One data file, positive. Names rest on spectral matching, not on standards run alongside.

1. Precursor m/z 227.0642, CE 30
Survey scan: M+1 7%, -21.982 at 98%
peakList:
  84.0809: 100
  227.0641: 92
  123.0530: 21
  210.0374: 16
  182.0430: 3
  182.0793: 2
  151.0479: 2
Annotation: Ion C7H12N2NaO5+, likely [M+Na]+ of C7H12N2O5; structure open. It comes off at 7.8 min.
Structure candidates for C7H12N2O5 [M+Na]+, most likely first: 5-amino-2-[(2-hydroxyacetyl)amino]-5-oxopentanoic acid, NC(=O)CCC(NC(=O)CO)C(=O)O (in silico), p=0.19; other, p=0.81
Assigned peaks: 227.0641 C7H12N2NaO5+ (precursor); 210.0374 C7H9NNaO5+ (NH3 lost); 123.0530 C4H8N2NaO+ (C3H4O4 lost); 84.0809 C5H10N+ (C2H2NNaO5 lost)

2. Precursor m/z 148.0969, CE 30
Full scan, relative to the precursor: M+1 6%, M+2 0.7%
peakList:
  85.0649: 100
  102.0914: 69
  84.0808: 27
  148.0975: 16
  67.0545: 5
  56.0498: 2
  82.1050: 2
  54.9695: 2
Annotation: Ion formula C6H14NO3+; adduct and structure open. It comes off at 8.0 min.
Assigned peaks: 148.0975 C6H14NO3+ (precursor); 102.0914 C5H12NO+ (CH2O2 lost); 85.0649 C5H9O+ (CH5NO2 lost); 84.0808 C5H10N+ (CH2O2 + H2O lost); 67.0545 C5H7+ (CH7NO3 lost)

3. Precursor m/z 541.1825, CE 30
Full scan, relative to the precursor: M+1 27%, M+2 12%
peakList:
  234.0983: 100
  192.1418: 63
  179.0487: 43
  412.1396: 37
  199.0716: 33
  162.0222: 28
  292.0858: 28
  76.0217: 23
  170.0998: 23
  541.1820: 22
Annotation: Ion C20H37N4O7S3+, likely [M+H]+ of C20H36N4O7S3; structure open. It comes off at 8.0 min.
Assigned peaks: 541.1820 C20H37N4O7S3+ (precursor); 412.1396 C15H30N3O4S3+ (C5H7NO3 lost); 292.0858 C11H18NO6S+; 199.0716 C8H11N2O4+; 192.1418 C9H22NOS+; 170.0998 C9H16NS+; 162.0222 C5H8NO3S+; 76.0217 C2H6NS+

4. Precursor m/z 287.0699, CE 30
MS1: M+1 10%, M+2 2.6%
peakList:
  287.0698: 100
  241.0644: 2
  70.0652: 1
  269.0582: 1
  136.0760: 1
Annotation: Ion formula C11H15N2O5S+; adduct and structure open. It comes off at 8.1 min.
Assigned peaks: 287.0698 C11H15N2O5S+ (precursor); 241.0644 C10H13N2O3S+ (CH2O2 lost); 136.0760 C8H10NO+ (C3H5NO4S lost); 70.0652 C4H8N+

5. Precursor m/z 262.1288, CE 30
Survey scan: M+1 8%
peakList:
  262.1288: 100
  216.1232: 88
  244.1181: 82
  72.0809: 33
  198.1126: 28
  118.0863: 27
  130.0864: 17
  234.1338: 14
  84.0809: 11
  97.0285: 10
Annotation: Ion formula C11H20NO6+; adduct and structure open. It comes off at 8.0 min.
Assigned peaks: 262.1288 C11H20NO6+ (precursor); 244.1181 C11H18NO5+ (H2O lost); 234.1338 C10H20NO5+ (CO lost); 216.1232 C10H18NO4+ (CH2O2 lost); 198.1126 C10H16NO3+ (CH2O2 + H2O lost); 130.0864 C6H12NO2+ (C5H8O4 lost); 118.0863 C5H12NO2+ (C6H8O4 lost); 97.0285 C5H5O2+ (C6H15NO4 lost); 84.0809 C5H10N+ (C6H10O6 lost); 72.0809 C4H10N+ (C7H10O6 lost)

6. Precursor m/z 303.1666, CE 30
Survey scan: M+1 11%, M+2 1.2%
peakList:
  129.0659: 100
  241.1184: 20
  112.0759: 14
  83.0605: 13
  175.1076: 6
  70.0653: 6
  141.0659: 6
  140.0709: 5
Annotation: Ion formula C12H23N4O5+; adduct and structure open. It comes off at 8.1 min.
Assigned peaks: 241.1184 C11H17N2O4+ (CH6N2O lost); 175.1076 C7H15N2O3+ (C5H8N2O2 lost); 141.0659 C6H9N2O2+ (C6H14N2O3 lost); 140.0709 C7H10NO2+ (C5H13N3O3 lost); 129.0659 C5H9N2O2+ (C7H14N2O3 lost); 112.0759 C6H10NO+ (C6H13N3O4 lost); 83.0605 C4H7N2+; 70.0653 C4H8N+

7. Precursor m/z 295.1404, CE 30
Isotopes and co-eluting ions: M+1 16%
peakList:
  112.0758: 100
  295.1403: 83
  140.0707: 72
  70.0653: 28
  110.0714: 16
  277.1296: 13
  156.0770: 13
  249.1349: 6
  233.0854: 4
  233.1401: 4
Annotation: Ion C13H19N4O4+, likely [M+H]+ of C13H18N4O4; structure open. Likely class: Carboxylic acids and derivatives. It comes off at 7.8 min.
Structure candidates for C13H18N4O4 [M+H]+, most likely first: CC(=O)N1CCCC1C(=O)NC(Cc1cnc[nH]1)C(=O)O (in silico), p=0.22; other, p=0.78
Assigned peaks: 295.1403 C13H19N4O4+ (precursor); 277.1296 C13H17N4O3+ (H2O lost); 249.1349 C12H17N4O2+ (CH2O2 lost); 156.0770 C6H10N3O2+ (C7H9NO2 lost); 140.0707 C7H10NO2+ (C6H9N3O2 lost); 112.0758 C6H10NO+ (C7H9N3O3 lost); 110.0714 C5H8N3+ (C8H11NO4 lost); 70.0653 C4H8N+

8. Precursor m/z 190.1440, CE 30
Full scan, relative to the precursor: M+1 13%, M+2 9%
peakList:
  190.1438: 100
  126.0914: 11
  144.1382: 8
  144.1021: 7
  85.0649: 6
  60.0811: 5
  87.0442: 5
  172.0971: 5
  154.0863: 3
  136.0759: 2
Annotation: Ion formula C9H20NO3+; adduct and structure open. It comes off at 7.8 min.
Assigned peaks: 190.1438 C9H20NO3+ (precursor); 144.1382 C8H18NO+ (CH2O2 lost); 144.1021 C7H14NO2+ (C2H6O lost); 126.0914 C7H12NO+ (C2H8O2 lost); 87.0442 C4H7O2+ (C5H13NO lost); 85.0649 C5H9O+ (C4H11NO2 lost); 60.0811 C3H10N+ (C6H10O3 lost)

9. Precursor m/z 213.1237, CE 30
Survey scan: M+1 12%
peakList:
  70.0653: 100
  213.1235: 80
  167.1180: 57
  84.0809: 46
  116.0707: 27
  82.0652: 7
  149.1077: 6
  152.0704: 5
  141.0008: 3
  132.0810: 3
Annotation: Ion C10H17N2O3+, likely [M+H]+ of C10H16N2O3; structure open. It comes off at 7.7 min.
Structure candidates for C10H16N2O3 [M+H]+, most likely first: Pro-Pro, O=C(O)C1CCCN1C(=O)C1CCCN1, p=0.34; other, p=0.66
Assigned peaks: 213.1235 C10H17N2O3+ (precursor); 167.1180 C9H15N2O+ (CH2O2 lost); 152.0704 C8H10NO2+ (C2H7NO lost); 149.1077 C9H13N2+ (CH2O2 + H2O lost); 116.0707 C5H10NO2+ (C5H7NO lost); 84.0809 C5H10N+ (C5H7NO3 lost); 82.0652 C5H8N+ (C5H9NO3 lost); 70.0653 C4H8N+ (C6H9NO3 lost)

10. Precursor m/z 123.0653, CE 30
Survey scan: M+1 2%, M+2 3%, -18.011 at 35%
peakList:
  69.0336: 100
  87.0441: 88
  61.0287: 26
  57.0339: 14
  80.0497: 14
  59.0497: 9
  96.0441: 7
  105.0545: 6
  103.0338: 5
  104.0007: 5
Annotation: C4H10O4, seen as [M+H]+. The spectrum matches Erythritol, OCC(O)C(O)CO (MSI level 2). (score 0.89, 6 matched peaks). It comes off at 8.1 min.
Assigned peaks: 105.0545 C4H9O3+ (H2O lost); 87.0441 C4H7O2+ (2 H2O lost); 69.0336 C4H5O+ (3 H2O lost); 61.0287 C2H5O2+ (C2H6O2 lost); 59.0497 C3H7O+ (CH2O2 + H2O lost); 57.0339 C3H5O+ (CH6O3 lost)

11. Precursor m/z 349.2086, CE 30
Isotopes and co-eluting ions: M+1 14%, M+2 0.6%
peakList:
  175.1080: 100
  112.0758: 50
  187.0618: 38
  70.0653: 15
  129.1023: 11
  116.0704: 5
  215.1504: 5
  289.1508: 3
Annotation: Ion formula C14H29N4O6+; adduct and structure open. It comes off at 8.1 min.
Assigned peaks: 215.1504 C9H19N4O2+ (C5H10O4 lost); 187.0618 C9H7N4O+ (C5H22O5 lost); 175.1080 C7H15N2O3+ (C7H14N2O3 lost); 129.1023 C6H13N2O+; 116.0704 C5H10NO2+; 112.0758 C6H10NO+; 70.0653 C4H8N+

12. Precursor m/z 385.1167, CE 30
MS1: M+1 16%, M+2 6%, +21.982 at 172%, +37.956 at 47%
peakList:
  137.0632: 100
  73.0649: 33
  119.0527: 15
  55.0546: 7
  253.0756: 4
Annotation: Ion formula C14H25O10S+; adduct and structure open. Another ion of the same compound would help confirm this. It comes off at 7.7 min.
Assigned peaks: 137.0632 C5H13O2S+; 119.0527 C5H11OS+; 73.0649 C4H9O+; 55.0546 C4H7+

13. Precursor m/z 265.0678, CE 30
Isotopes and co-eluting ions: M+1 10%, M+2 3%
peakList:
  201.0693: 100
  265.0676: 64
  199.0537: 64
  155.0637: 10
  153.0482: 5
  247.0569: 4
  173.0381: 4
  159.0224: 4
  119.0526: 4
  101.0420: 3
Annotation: Ion C9H17N2O3S2+, likely [M+H]+ of C9H16N2O3S2; structure open. It comes off at 8.0 min.
Structure candidates for C9H16N2O3S2 [M+H]+, most likely first: C[S+]([O-])CCCCNC1=NC(C(=O)O)CS1 (in silico), p=0.16; other, p=0.84
Assigned peaks: 265.0676 C9H17N2O3S2+ (precursor); 247.0569 C9H15N2O2S2+ (H2O lost); 201.0693 C8H13N2O2S+ (CH4OS lost); 199.0537 C8H11N2O2S+ (CH6OS lost); 155.0637 C7H11N2S+ (C2H6O3S lost); 153.0482 C7H9N2S+ (C2H8O3S lost)

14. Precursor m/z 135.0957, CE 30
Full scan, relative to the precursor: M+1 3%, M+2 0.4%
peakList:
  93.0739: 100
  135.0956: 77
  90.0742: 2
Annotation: Unknown. It comes off at 8.0 min.

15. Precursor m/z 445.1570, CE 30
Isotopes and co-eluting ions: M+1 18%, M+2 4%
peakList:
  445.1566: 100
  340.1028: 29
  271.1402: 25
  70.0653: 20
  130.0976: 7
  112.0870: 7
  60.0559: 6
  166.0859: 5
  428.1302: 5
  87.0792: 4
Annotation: Tentative composition C17H25N4O10+. It comes off at 7.8 min.
Assigned peaks: 445.1566 C17H25N4O10+ (precursor); 428.1302 C17H22N3O10+ (NH3 lost); 340.1028 C15H18NO8+ (C2H7N3O2 lost); 271.1402 C11H19N4O4+ (C6H6O6 lost); 166.0859 C9H12NO2+; 130.0976 C5H12N3O+; 112.0870 C5H10N3+; 70.0653 C4H8N+

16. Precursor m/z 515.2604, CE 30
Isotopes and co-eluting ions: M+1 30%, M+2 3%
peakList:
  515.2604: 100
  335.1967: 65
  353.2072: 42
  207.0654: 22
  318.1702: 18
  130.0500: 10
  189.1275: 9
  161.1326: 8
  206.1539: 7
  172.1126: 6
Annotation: Tentative composition C24H39N2O10+. It comes off at 8.0 min.
Assigned peaks: 515.2604 C24H39N2O10+ (precursor); 353.2072 C18H29N2O5+ (C6H10O5 lost); 335.1967 C18H27N2O4+ (C6H12O6 lost); 318.1702 C18H24NO4+ (C6H15NO6 lost); 207.0654 C11H11O4+; 206.1539 C13H20NO+; 189.1275 C13H17O+; 172.1126 C12H14N+; 161.1326 C12H17+; 130.0500 C5H8NO3+

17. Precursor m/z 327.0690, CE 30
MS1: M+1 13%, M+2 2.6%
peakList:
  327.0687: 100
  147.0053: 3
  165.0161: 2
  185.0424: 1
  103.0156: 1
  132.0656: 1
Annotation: Ion C12H16NaO9+, likely [M+Na]+ of C12H16O9; structure open. It comes off at 8.0 min.
Structure candidates for C12H16O9 [M+Na]+, most likely first: O=C(O)c1ccc(COC2OC(CO)C(O)C(O)C2O)o1 (in silico), p=0.10; O=c1ccoc(CO)c1OC1OC(CO)C(O)C(O)C1O, p=0.04; O=c1ccoc(COC2OC(CO)C(O)C(O)C2O)c1O (in silico), p=0.04; other, p=0.82
Assigned peaks: 327.0687 C12H16NaO9+ (precursor); 185.0424 C6H10NaO5+ (C6H6O4 lost); 165.0161 C6H6NaO4+ (C6H10O5 lost); 147.0053 C6H4NaO3+ (C6H12O6 lost); 103.0156 C5H4NaO+

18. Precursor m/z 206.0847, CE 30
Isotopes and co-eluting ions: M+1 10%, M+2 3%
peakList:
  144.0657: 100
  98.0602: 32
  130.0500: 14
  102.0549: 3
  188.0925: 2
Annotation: Ion formula C8H16NO3S+; adduct and structure open. Likely class: Carboxylic acids and derivatives. It comes off at 8.0 min.
Assigned peaks: 144.0657 C6H10NO3+ (C2H6S lost); 130.0500 C5H8NO3+ (C3H8S lost); 98.0602 C5H8NO+ (C3H8O2S lost)

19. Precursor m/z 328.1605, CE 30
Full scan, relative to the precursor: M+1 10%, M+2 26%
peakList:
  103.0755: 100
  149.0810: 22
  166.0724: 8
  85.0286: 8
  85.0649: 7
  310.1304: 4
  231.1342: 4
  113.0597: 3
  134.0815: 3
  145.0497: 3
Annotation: Ion C12H26NO9+, likely [M+NH4]+ of C12H22O9; structure open. It comes off at 7.8 min.
Assigned peaks: 149.0810 C6H13O4+ (C6H13NO5 lost); 103.0755 C5H11O2+; 85.0649 C5H9O+; 85.0286 C4H5O2+

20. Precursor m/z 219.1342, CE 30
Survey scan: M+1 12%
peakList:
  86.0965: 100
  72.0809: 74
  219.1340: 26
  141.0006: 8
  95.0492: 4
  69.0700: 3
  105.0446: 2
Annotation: Ion formula C9H19N2O4+; adduct and structure open. It comes off at 7.9 min.
Assigned peaks: 219.1340 C9H19N2O4+ (precursor); 95.0492 C6H7O+ (C3H12N2O3 lost); 86.0965 C5H12N+ (C4H7NO4 lost); 72.0809 C4H10N+ (C5H9NO4 lost)

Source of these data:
Source: Arabidopsis thaliana
Instrument: Thermo Q Exactive HF hybrid Orbitrap
Material: plant tissue
Method: HILIC amide, positive mode
Dataset: Arabidopsis Nit1 knockout metabolomics
Repository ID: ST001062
